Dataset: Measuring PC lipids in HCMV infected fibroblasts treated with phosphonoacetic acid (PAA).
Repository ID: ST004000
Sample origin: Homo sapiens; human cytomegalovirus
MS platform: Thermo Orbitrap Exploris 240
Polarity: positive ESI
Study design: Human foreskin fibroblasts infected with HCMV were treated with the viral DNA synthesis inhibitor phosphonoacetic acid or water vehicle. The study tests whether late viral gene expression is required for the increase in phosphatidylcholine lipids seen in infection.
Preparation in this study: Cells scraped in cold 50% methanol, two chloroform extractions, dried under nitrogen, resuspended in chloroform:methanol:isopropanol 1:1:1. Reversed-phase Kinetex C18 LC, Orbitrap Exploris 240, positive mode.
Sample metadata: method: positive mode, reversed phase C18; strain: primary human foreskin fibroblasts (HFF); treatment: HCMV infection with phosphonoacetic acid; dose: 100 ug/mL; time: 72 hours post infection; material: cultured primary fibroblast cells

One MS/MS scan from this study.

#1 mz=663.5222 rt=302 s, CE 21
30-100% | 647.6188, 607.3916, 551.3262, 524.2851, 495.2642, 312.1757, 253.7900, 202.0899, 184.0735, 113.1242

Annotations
1 (663.5222): Unassigned.
